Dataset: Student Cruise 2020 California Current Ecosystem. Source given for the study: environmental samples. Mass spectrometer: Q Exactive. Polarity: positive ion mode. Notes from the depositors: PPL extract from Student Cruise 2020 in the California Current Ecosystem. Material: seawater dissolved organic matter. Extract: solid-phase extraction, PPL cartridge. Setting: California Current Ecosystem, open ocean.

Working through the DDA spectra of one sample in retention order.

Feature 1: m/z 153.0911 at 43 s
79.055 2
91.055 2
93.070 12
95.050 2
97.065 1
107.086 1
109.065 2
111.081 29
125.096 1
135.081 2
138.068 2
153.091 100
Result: Ion formula C9H13O2+; adduct and structure open.
Annotated peaks: 153.091 precursor; 111.081 C7H11O+; 109.065 C7H9O+; 95.050 C6H7O+; 93.070 C7H9+; 91.055 C7H7+; 79.055 C6H7+

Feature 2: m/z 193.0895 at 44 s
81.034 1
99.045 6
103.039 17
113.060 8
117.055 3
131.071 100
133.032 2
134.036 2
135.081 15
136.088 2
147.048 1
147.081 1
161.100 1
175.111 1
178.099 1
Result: Likely formula C8H17O3S ([M]+, ion C8H17O3S+).
Annotated peaks: 131.071 C6H11O3+; 113.060 C6H9O2+; 103.039 C4H7O3+; 99.045 C5H7O2+
Chance of each structure for C8H17O3S [M]+: COC(=O)CC(O)CC[S+](C)C (in silico) (0.14); something else (0.86)

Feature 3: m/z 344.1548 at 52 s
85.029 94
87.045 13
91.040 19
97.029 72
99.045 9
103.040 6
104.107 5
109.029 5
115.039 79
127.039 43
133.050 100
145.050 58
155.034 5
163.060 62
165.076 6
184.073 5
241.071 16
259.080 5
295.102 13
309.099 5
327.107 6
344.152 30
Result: Likely formula C12H22O10 ([M+NH4]+, ion C12H26NO10+). Likely class: Organooxygen compounds.
Annotated peaks: 344.152 precursor; 241.071 C11H13O6+; 165.076 C6H13O5+; 163.060 C6H11O5+; 155.034 C7H7O4+; 145.050 C6H9O4+; 133.050 C5H9O4+; 127.039 C6H7O3+; 115.039 C5H7O3+; 109.029 C6H5O2+; 103.040 C4H7O3+; 99.045 C5H7O2+; 97.029 C5H5O2+; 91.040 C3H7O3+; 87.045 C4H7O2+; 85.029 C4H5O2+

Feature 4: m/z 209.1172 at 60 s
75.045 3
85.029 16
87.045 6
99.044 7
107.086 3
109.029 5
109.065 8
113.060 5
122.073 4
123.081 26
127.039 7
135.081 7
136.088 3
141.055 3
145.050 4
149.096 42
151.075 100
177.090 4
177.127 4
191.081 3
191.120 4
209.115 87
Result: No annotation.

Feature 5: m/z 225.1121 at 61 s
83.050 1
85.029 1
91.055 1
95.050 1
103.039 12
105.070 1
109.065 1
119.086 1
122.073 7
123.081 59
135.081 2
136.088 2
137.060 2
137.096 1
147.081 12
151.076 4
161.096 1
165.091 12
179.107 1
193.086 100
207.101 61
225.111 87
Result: Not annotated.

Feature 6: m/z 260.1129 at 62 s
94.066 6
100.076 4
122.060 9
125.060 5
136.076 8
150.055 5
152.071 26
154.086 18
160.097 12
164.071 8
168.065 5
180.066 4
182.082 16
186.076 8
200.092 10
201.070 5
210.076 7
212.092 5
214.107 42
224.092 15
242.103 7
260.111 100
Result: Unknown.

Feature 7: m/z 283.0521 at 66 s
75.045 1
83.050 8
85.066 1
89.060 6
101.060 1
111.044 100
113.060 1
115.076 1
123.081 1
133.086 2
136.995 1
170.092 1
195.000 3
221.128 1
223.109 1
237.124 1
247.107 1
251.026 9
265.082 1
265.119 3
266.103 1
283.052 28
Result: Precursor ion composition C17H12ClO2+; no structure assigned.
Annotated peaks: 283.052 precursor; 251.026 C16H8ClO+; 111.044 C6H7O2+; 83.050 C5H7O+

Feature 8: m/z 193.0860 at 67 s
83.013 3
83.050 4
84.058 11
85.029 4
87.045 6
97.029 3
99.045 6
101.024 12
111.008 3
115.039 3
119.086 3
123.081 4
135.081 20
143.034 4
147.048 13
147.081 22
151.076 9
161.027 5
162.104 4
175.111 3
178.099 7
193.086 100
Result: Ion formula C11H13O3+; adduct and structure open.
Annotated peaks: 193.086 precursor; 151.076 C9H11O2+; 147.081 C10H11O+; 119.086 C9H11+; 115.039 C5H7O3+; 111.008 C5H3O3+; 101.024 C4H5O3+; 99.045 C5H7O2+; 97.029 C5H5O2+; 87.045 C4H7O2+; 85.029 C4H5O2+; 83.050 C5H7O+; 83.013 C4H3O2+
